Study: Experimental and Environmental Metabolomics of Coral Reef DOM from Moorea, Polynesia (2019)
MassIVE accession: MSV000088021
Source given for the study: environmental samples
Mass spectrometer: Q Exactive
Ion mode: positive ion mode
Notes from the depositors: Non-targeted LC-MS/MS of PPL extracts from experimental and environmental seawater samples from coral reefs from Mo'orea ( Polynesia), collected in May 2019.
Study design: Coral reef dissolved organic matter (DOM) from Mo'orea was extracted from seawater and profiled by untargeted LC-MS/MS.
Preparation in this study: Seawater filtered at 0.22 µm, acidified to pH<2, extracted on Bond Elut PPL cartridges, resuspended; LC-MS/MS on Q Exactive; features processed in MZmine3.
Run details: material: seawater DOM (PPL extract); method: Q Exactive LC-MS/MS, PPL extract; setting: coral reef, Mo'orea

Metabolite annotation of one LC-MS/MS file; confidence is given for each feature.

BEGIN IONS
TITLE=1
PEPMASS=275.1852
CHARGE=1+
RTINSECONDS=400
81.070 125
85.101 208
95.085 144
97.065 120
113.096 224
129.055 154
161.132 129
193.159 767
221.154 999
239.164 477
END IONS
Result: Ion C14H27O5+, likely [M+H]+ of C14H26O5; structure open. (p = 0.99).
Peak formulas, by exact mass: 81.070 C6H9+; 85.101 C6H13+; 95.085 C7H11+; 97.065 C6H9O+; 113.096 C7H13O+; 129.055 C6H9O3+; 161.132 C12H17+; 193.159 C13H21O+ loss of CH6O4; 221.154 C14H21O2+ loss of 3 H2O; 239.164 C14H23O3+ loss of 2 H2O

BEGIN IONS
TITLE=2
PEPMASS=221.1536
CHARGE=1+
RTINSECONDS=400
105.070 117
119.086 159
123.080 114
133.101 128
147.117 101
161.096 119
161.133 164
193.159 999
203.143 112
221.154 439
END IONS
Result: Ion formula C14H21O2+; adduct and structure open. (p = 1.00).
Peak formulas, by exact mass: 105.070 C8H9+; 119.086 C9H11+; 123.080 C8H11O+ loss of C6H10O; 133.101 C10H13+ loss of C4H8O2; 147.117 C11H15+ loss of C3H6O2; 161.096 C11H13O+ loss of C3H8O; 161.133 C12H17+ loss of C2H4O2; 193.159 C13H21O+ loss of CO; 203.143 C14H19O+ loss of H2O; 221.154 C14H21O2+ (precursor)

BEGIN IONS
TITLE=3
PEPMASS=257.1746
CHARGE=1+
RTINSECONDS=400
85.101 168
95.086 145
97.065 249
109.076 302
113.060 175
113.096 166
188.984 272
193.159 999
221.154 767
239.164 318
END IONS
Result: Ion formula C14H25O4+; adduct and structure open. (p = 1.00).
Peak formulas, by exact mass: 85.101 C6H13+; 95.086 C7H11+; 97.065 C6H9O+; 113.060 C6H9O2+; 113.096 C7H13O+; 193.159 C13H21O+ loss of CH2O2 + H2O; 221.154 C14H21O2+ loss of 2 H2O; 239.164 C14H23O3+ loss of H2O

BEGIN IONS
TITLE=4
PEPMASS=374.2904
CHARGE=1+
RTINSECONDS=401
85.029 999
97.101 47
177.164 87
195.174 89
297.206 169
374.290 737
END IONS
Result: Level 3: CAR 13:0;O | C20H39NO5 | [M+H]+.
Peak formulas, by exact mass: 85.029 C4H5O2+; 97.101 C7H13+; 177.164 C13H21+; 195.174 C13H23O+; 297.206 C17H29O4+ loss of C3H11NO; 374.290 C20H40NO5+ (precursor)

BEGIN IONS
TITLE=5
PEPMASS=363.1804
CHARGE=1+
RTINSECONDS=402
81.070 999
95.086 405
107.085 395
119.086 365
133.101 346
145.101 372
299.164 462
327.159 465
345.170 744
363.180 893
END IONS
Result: Ion formula C20H27O6+; adduct and structure open. May be an in-source fragment. (p = 1.00).
Peak formulas, by exact mass: 81.070 C6H9+; 95.086 C7H11+; 107.085 C8H11+; 119.086 C9H11+; 133.101 C10H13+; 145.101 C11H13+; 299.164 C19H23O3+ loss of CH2O2 + H2O; 327.159 C20H23O4+ loss of 2 H2O; 345.170 C20H25O5+ loss of H2O; 363.180 C20H27O6+ (precursor)

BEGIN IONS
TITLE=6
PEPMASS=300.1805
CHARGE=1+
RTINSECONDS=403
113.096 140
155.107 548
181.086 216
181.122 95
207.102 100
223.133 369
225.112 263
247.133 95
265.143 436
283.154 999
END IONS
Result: Ion C15H26NO5+, likely [M+NH4]+ of C15H22O5; structure open. (p = 0.99).
Peak formulas, by exact mass: 113.096 C7H13O+; 155.107 C9H15O2+; 181.086 C10H13O3+; 181.122 C11H17O2+; 207.102 C12H15O3+ loss of C3H11NO2; 223.133 C13H19O3+ loss of C2H7NO2; 225.112 C12H17O4+ loss of C3H9NO; 247.133 C15H19O3+ loss of 2 H2O + NH3; 265.143 C15H21O4+ loss of H2O + NH3; 283.154 C15H23O5+ loss of NH3

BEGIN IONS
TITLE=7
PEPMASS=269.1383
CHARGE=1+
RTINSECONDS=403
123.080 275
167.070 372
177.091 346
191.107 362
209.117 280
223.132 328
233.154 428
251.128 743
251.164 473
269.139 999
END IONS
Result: Ion formula C14H21O5+; adduct and structure open. (p = 0.99).
Peak formulas, by exact mass: 123.080 C8H11O+; 167.070 C9H11O3+; 177.091 C11H13O2+ loss of C3H8O3; 191.107 C12H15O2+ loss of C2H6O3; 209.117 C12H17O3+ loss of C2H4O2; 223.132 C13H19O3+ loss of CH2O2; 251.128 C14H19O4+ loss of H2O; 269.139 C14H21O5+ (precursor)

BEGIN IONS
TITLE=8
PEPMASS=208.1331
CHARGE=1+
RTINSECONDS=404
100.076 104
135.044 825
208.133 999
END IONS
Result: Ion formula C12H18NO2+; adduct and structure open. Likely class: Benzene and substituted derivatives. (p = 1.00).
Peak formulas, by exact mass: 100.076 C5H10NO+; 135.044 C8H7O2+ loss of C4H11N; 208.133 C12H18NO2+ (precursor)

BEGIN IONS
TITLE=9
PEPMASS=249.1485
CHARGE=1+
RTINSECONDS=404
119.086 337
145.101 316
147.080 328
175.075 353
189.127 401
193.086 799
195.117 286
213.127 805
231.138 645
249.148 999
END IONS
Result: Ion C15H21O3+, likely [M+H]+ of C15H20O3; structure open. (p = 0.88).
Peak formulas, by exact mass: 119.086 C9H11+; 145.101 C11H13+; 147.080 C10H11O+; 175.075 C11H11O2+ loss of C4H10O; 189.127 C13H17O+ loss of C2H4O2; 193.086 C11H13O3+ loss of C4H8; 195.117 C15H15+ loss of 3 H2O; 213.127 C15H17O+ loss of 2 H2O; 231.138 C15H19O2+ loss of H2O; 249.148 C15H21O3+ (precursor)

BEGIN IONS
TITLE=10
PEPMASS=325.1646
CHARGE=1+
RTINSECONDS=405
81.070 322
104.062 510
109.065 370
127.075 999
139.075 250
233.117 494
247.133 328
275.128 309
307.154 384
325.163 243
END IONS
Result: Ion C17H25O6+, likely [M+H]+ of C17H24O6; structure open. (p = 0.84).
Peak formulas, by exact mass: 81.070 C6H9+; 104.062 C8H8+•; 109.065 C7H9O+; 127.075 C7H11O2+; 139.075 C8H11O2+; 233.117 C14H17O3+ loss of C3H8O3; 247.133 C15H19O3+ loss of C2H6O3; 275.128 C16H19O4+ loss of CH6O2; 307.154 C17H23O5+ loss of H2O; 325.163 C17H25O6+ (precursor)

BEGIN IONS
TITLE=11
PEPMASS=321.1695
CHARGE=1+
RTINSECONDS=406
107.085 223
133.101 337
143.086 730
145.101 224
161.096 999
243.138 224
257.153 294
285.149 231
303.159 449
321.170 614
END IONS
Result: Ion C18H25O5+, likely [M+H]+ of C18H24O5; structure open. (p = 0.89).
Peak formulas, by exact mass: 107.085 C8H11+; 133.101 C10H13+; 143.086 C11H11+; 145.101 C11H13+; 161.096 C11H13O+; 243.138 C16H19O2+ loss of C2H6O3; 257.153 C17H21O2+ loss of CH2O2 + H2O; 285.149 C18H21O3+ loss of 2 H2O; 303.159 C18H23O4+ loss of H2O; 321.170 C18H25O5+ (precursor)

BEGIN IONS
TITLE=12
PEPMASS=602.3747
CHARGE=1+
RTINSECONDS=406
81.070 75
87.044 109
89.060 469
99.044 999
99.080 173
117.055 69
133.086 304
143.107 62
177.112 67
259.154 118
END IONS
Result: Ion C27H56NO13+, likely [M+NH4]+ of C27H52O13; structure open. (p = 0.99).
Peak formulas, by exact mass: 81.070 C6H9+; 87.044 C4H7O2+; 89.060 C4H9O2+; 99.044 C5H7O2+; 99.080 C6H11O+; 117.055 C5H9O3+; 133.086 C6H13O3+; 143.107 C8H15O2+; 177.112 C8H17O4+; 259.154 C13H23O5+

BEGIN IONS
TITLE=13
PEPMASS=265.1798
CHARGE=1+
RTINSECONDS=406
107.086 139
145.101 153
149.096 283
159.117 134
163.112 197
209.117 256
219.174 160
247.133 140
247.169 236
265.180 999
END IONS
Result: Ion formula C16H25O3+; adduct and structure open. (p = 1.00).
Peak formulas, by exact mass: 107.086 C8H11+; 145.101 C11H13+; 149.096 C10H13O+; 159.117 C12H15+; 163.112 C11H15O+; 209.117 C12H17O3+ loss of C4H8; 219.174 C15H23O+ loss of CH2O2; 247.169 C16H23O2+ loss of H2O; 265.180 C16H25O3+ (precursor)

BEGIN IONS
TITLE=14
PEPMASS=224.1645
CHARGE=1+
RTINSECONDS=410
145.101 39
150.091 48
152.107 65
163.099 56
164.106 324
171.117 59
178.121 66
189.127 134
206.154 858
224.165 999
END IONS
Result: Ion formula C13H22NO2+; adduct and structure open. (p = 1.00).
Peak formulas, by exact mass: 145.101 C11H13+ loss of C2H9NO2; 150.091 C9H12NO+ loss of C4H10O; 152.107 C9H14NO+ loss of C4H8O; 164.106 C10H14NO+ loss of C3H8O; 171.117 C13H15+ loss of 2 H2O + NH3; 189.127 C13H17O+ loss of H2O + NH3; 206.154 C13H20NO+ loss of H2O; 224.165 C13H22NO2+ (precursor)

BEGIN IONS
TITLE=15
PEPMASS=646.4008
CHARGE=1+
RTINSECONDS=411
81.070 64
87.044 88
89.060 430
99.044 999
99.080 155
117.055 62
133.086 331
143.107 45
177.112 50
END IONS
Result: Ion C29H60NO14+, likely [M+NH4]+ of C29H56O14; structure open. Likely class: Carboxylic acids and derivatives. (p = 0.99).
Chance of each structure for C29H56O14 [M+NH4]+: 0.21 C#CCOCCOCCOCCOCCOCCOCCOCCOCCOCCOCCOCCOCCOCCO; 0.79 none of these
Peak formulas, by exact mass: 81.070 C6H9+; 87.044 C4H7O2+; 89.060 C4H9O2+; 99.044 C5H7O2+; 99.080 C6H11O+; 117.055 C5H9O3+; 133.086 C6H13O3+; 143.107 C8H15O2+; 177.112 C8H17O4+

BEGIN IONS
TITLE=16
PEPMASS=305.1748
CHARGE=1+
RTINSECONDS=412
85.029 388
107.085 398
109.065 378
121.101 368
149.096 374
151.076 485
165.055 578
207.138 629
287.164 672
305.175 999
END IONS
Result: Ion formula C18H25O4+; adduct and structure open. (p = 1.00).
Peak formulas, by exact mass: 85.029 C4H5O2+; 107.085 C8H11+; 109.065 C7H9O+; 149.096 C10H13O+; 151.076 C9H11O2+; 165.055 C9H9O3+; 207.138 C13H19O2+ loss of C5H6O2; 287.164 C18H23O3+ loss of H2O; 305.175 C18H25O4+ (precursor)

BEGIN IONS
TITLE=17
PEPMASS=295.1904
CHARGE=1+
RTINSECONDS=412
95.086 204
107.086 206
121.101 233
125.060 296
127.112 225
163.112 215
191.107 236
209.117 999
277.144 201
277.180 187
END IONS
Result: Ion C17H27O4+, likely [M+H]+ of C17H26O4; structure open. (p = 0.85).
Peak formulas, by exact mass: 95.086 C7H11+; 107.086 C8H11+; 125.060 C7H9O2+; 127.112 C8H15O+; 163.112 C11H15O+; 191.107 C12H15O2+; 209.117 C12H17O3+ loss of C5H10O; 277.180 C17H25O3+ loss of H2O

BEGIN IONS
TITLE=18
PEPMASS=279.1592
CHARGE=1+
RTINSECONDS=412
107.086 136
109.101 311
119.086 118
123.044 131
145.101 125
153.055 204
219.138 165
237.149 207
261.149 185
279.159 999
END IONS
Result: Ion formula C16H23O4+; adduct and structure open. (p = 0.99).
Peak formulas, by exact mass: 107.086 C8H11+; 109.101 C8H13+; 119.086 C9H11+; 123.044 C7H7O2+; 145.101 C11H13+; 153.055 C8H9O3+; 219.138 C14H19O2+ loss of C2H4O2; 237.149 C14H21O3+ loss of C2H2O; 261.149 C16H21O3+ loss of H2O; 279.159 C16H23O4+ (precursor)

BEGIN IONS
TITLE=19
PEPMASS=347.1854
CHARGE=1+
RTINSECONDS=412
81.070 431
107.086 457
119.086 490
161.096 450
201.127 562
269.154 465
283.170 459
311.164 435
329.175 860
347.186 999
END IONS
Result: Ion formula C20H27O5+; adduct and structure open. (p = 1.00).
Peak formulas, by exact mass: 81.070 C6H9+; 107.086 C8H11+; 119.086 C9H11+; 161.096 C11H13O+; 201.127 C14H17O+; 269.154 C18H21O2+ loss of C2H6O3; 283.170 C19H23O2+ loss of CH2O2 + H2O; 311.164 C20H23O3+ loss of 2 H2O; 329.175 C20H25O4+ loss of H2O; 347.186 C20H27O5+ (precursor)

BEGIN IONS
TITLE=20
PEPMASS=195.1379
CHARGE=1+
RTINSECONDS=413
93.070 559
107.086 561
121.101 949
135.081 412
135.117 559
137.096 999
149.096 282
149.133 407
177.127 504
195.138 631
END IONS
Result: Ion formula C12H19O2+; adduct and structure open. (p = 1.00).
Peak formulas, by exact mass: 93.070 C7H9+; 107.086 C8H11+ loss of C4H8O2; 135.081 C9H11O+ loss of C3H8O; 135.117 C10H15+ loss of C2H4O2; 137.096 C9H13O+ loss of C3H6O; 149.096 C10H13O+ loss of C2H6O; 149.133 C11H17+ loss of CH2O2; 177.127 C12H17O+ loss of H2O; 195.138 C12H19O2+ (precursor)

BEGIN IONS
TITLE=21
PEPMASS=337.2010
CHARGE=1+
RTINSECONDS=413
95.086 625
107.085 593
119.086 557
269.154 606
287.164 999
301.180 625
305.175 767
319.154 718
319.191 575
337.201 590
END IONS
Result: Ion formula C19H29O5+; adduct and structure open. (p = 1.00).
Peak formulas, by exact mass: 95.086 C7H11+; 107.085 C8H11+; 119.086 C9H11+; 269.154 C18H21O2+ loss of CH8O3; 287.164 C18H23O3+ loss of CH6O2; 301.180 C19H25O3+ loss of 2 H2O; 305.175 C18H25O4+ loss of CH4O; 319.191 C19H27O4+ loss of H2O; 337.201 C19H29O5+ (precursor)

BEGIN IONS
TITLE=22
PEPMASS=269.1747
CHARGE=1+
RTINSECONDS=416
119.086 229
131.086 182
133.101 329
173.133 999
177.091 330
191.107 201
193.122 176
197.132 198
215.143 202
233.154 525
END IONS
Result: Ion C15H25O4+, likely [M+H]+ of C15H24O4; structure open. (p = 0.96).
Peak formulas, by exact mass: 119.086 C9H11+; 131.086 C10H11+; 133.101 C10H13+; 173.133 C13H17+ loss of C2H8O4; 191.107 C12H15O2+ loss of C3H10O2; 193.122 C12H17O2+ loss of C3H8O2; 197.132 C15H17+ loss of H8O4; 215.143 C15H19O+ loss of 3 H2O; 233.154 C15H21O2+ loss of 2 H2O

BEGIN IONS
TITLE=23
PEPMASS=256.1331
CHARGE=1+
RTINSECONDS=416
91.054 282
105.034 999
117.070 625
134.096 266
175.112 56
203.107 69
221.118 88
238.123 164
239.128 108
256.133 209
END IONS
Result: Neutral formula C16H17NO2 ([M+H]+); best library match N-Benzoyl-L-phenylalaninol, SMILES O=C(NC(CO)Cc1ccccc1)c1ccccc1. (Benzenoids > Benzene and substituted derivatives).
Peak formulas, by exact mass: 91.054 C7H7+ benzyl/tropylium; 105.034 C7H5O+ benzoyl; 117.070 C9H9+; 134.096 C9H12N+; 238.123 C16H16NO+ loss of H2O; 256.133 C16H18NO2+ (precursor)

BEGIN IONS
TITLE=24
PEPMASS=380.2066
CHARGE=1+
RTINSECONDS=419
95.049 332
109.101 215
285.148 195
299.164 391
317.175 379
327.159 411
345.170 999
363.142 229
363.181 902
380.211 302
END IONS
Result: Ion C20H30NO6+, likely [M+NH4]+ of C20H26O6; structure open. (p = 0.95).
Peak formulas, by exact mass: 95.049 C6H7O+; 109.101 C8H13+; 285.148 C18H21O3+ loss of C2H9NO3; 299.164 C19H23O3+ loss of CH7NO3; 317.175 C19H25O4+ loss of CH5NO2; 327.159 C20H23O4+ loss of 2 H2O + NH3; 345.170 C20H25O5+ loss of H2O + NH3; 363.181 C20H27O6+ loss of NH3; 380.211 C20H30NO6+ (precursor)

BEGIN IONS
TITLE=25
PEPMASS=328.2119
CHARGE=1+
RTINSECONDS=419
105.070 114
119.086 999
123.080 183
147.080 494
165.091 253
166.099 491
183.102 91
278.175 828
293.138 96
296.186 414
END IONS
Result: Ion formula probably C17H30NO5+. (p = 0.88).
Peak formulas, by exact mass: 105.070 C8H9+; 119.086 C9H11+; 123.080 C8H11O+; 147.080 C10H11O+; 165.091 C10H13O2+; 166.099 C10H14O2+•; 183.102 C10H15O3+; 278.175 C16H24NO3+ loss of CH6O2; 296.186 C16H26NO4+ loss of CH4O

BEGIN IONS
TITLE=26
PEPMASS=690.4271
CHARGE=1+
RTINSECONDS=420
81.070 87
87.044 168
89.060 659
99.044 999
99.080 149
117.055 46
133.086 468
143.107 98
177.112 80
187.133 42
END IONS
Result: Ion C31H64NO15+, likely [M+NH4]+ of C31H60O15; structure open. (p = 0.99).
Chance of each structure for C31H60O15 [M+NH4]+: 0.19 C#CCOCCOCCOCCOCCOCCOCCOCCOCCOCCOCCOCCOCCOCCOCCO; 0.06 C=CC(=O)OCCOCCOCCOCCOCCOCCOCCOCCOCCOCCOCCOCCOCCOCC; 0.75 none of these
Peak formulas, by exact mass: 81.070 C6H9+; 87.044 C4H7O2+; 89.060 C4H9O2+; 99.044 C5H7O2+; 99.080 C6H11O+; 117.055 C5H9O3+; 133.086 C6H13O3+; 143.107 C8H15O2+; 177.112 C8H17O4+; 187.133 C10H19O3+

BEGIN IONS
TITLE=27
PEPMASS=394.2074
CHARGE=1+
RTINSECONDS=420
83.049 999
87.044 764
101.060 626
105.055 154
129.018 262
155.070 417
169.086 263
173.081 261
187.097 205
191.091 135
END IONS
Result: Ion C17H32NO9+, likely [M+NH4]+ of C17H28O9; structure open. Likely class: Carboxylic acids and derivatives. (p = 0.98).
Chance of each structure for C17H28O9 [M+NH4]+: 0.09 CCC(O)CC(=O)OC(C)CC(=O)OC(C)CC(=O)OC(C)CC(=O)O (in silico); 0.03 COC(=O)CC(C)OC(=O)CC(C)OC(=O)CC(C)OC(=O)CC(C)O (in silico); 0.88 none of these
Peak formulas, by exact mass: 83.049 C5H7O+; 87.044 C4H7O2+; 101.060 C5H9O2+; 105.055 C4H9O3+; 129.018 C5H5O4+; 155.070 C8H11O3+; 169.086 C9H13O3+; 173.081 C8H13O4+; 187.097 C9H15O4+; 191.091 C8H15O5+

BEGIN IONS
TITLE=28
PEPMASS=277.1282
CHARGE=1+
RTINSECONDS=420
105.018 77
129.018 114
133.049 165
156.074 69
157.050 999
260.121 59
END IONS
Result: Level 2: Triethyl citrate | C12H20O7 | [M+H]+ | CCOC(=O)CC(O)(CC(=O)OCC)C(=O)OCC. Compound class: Organic acids and derivatives / Carboxylic acids and derivatives.
Peak formulas, by exact mass: 105.018 C3H5O4+; 129.018 C5H5O4+; 133.049 C5H9O4+; 157.050 C7H9O4+

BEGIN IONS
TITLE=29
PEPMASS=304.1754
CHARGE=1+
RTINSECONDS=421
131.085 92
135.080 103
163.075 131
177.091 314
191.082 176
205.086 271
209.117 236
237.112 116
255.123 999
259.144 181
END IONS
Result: Ion C14H26NO6+, likely [M+NH4]+ of C14H22O6; structure open. (p = 0.99).
Peak formulas, by exact mass: 131.085 C10H11+; 135.080 C9H11O+; 163.075 C10H11O2+; 177.091 C11H13O2+; 205.086 C12H13O3+ loss of C2H13NO3; 209.117 C12H17O3+ loss of C2H9NO3; 237.112 C13H17O4+ loss of CH9NO2; 255.123 C13H19O5+ loss of CH7NO

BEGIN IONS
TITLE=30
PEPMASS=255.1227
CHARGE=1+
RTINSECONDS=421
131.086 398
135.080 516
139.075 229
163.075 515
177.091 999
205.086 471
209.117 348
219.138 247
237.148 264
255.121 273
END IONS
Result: Ion formula C13H19O5+; adduct and structure open. (p = 1.00) Co-elutes with 29, which gives this ion as a fragment: possibly formed in the source.
Peak formulas, by exact mass: 131.086 C10H11+; 135.080 C9H11O+; 139.075 C8H11O2+; 163.075 C10H11O2+ loss of C3H8O3; 177.091 C11H13O2+ loss of C2H6O3; 205.086 C12H13O3+ loss of CH6O2; 209.117 C12H17O3+ loss of CH2O2; 255.121 C13H19O5+ (precursor)

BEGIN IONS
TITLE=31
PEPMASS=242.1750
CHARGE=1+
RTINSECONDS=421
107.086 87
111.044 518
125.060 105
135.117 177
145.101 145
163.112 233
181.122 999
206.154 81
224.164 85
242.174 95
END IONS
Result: Ion formula C13H24NO3+; adduct and structure open. (p = 1.00).
Peak formulas, by exact mass: 107.086 C8H11+; 111.044 C6H7O2+; 125.060 C7H9O2+; 135.117 C10H15+; 145.101 C11H13+ loss of C2H11NO3; 163.112 C11H15O+ loss of C2H9NO2; 181.122 C11H17O2+ loss of C2H7NO; 206.154 C13H20NO+ loss of 2 H2O; 224.164 C13H22NO2+ loss of H2O; 242.174 C13H24NO3+ (precursor)

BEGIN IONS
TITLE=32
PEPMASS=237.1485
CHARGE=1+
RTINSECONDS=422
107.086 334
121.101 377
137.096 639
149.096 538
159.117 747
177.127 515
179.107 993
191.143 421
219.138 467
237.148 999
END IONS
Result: Ion formula C14H21O3+; adduct and structure open. (p = 1.00).
Peak formulas, by exact mass: 107.086 C8H11+; 137.096 C9H13O+; 149.096 C10H13O+ loss of C4H8O2; 159.117 C12H15+ loss of C2H6O3; 177.127 C12H17O+ loss of C2H4O2; 179.107 C11H15O2+ loss of C3H6O; 191.143 C13H19O+ loss of CH2O2; 219.138 C14H19O2+ loss of H2O; 237.148 C14H21O3+ (precursor)

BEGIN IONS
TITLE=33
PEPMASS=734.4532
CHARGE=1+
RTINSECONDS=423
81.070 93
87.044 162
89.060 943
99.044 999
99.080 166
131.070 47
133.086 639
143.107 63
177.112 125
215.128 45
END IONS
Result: Ion C33H68NO16+, likely [M+NH4]+ of C33H64O16; structure open. (p = 0.97).
Peak formulas, by exact mass: 81.070 C6H9+; 87.044 C4H7O2+; 89.060 C4H9O2+; 99.044 C5H7O2+; 99.080 C6H11O+; 131.070 C6H11O3+; 133.086 C6H13O3+; 143.107 C8H15O2+; 177.112 C8H17O4+; 215.128 C11H19O4+

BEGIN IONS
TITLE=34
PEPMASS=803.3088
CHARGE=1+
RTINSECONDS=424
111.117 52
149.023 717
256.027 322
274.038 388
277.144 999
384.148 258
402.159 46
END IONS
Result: Unassigned.

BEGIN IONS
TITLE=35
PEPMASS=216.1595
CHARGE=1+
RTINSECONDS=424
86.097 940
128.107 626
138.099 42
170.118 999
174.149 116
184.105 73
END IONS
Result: Putatively Ethyl 3-(N-butylacetamido)propionate (C11H21NO3, [M+H]+): CCCCN(CCC(=O)OCC)C(C)=O. Compound class: Carboxylic acids and derivatives.
Peak formulas, by exact mass: 86.097 C5H12N+; 128.107 C7H14NO+ (piece *CN(CCCC)C(C)=O); 170.118 C9H16NO2+ loss of C2H6O; 174.149 C9H20NO2+ loss of C2H2O

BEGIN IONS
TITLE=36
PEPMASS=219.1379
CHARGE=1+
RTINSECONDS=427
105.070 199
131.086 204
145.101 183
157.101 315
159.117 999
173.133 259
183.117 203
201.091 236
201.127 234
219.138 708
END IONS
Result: Ion formula C14H19O2+; adduct and structure open. May be an in-source fragment. (p = 1.00).
Peak formulas, by exact mass: 105.070 C8H9+; 131.086 C10H11+ loss of C4H8O2; 145.101 C11H13+ loss of C3H6O2; 157.101 C12H13+ loss of C2H6O2; 159.117 C12H15+ loss of C2H4O2; 173.133 C13H17+ loss of CH2O2; 183.117 C14H15+ loss of 2 H2O; 201.127 C14H17O+ loss of H2O; 219.138 C14H19O2+ (precursor)

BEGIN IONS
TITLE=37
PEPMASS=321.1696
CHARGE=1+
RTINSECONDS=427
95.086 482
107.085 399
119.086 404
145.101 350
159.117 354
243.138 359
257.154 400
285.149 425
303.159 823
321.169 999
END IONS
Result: Ion formula C18H25O5+; adduct and structure open. (p = 0.98).
Peak formulas, by exact mass: 95.086 C7H11+; 107.085 C8H11+; 119.086 C9H11+; 145.101 C11H13+; 159.117 C12H15+; 243.138 C16H19O2+ loss of C2H6O3; 257.154 C17H21O2+ loss of CH2O2 + H2O; 285.149 C18H21O3+ loss of 2 H2O; 303.159 C18H23O4+ loss of H2O; 321.169 C18H25O5+ (precursor)

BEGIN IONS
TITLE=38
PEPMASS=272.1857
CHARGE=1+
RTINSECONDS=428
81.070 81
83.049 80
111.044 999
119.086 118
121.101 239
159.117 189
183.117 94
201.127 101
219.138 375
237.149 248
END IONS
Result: Ion formula C14H26NO4+; adduct and structure open. (p = 1.00).
Peak formulas, by exact mass: 81.070 C6H9+; 83.049 C5H7O+; 111.044 C6H7O2+; 119.086 C9H11+; 159.117 C12H15+; 183.117 C14H15+ loss of H11NO4; 201.127 C14H17O+ loss of H9NO3; 219.138 C14H19O2+ loss of 2 H2O + NH3; 237.149 C14H21O3+ loss of H2O + NH3
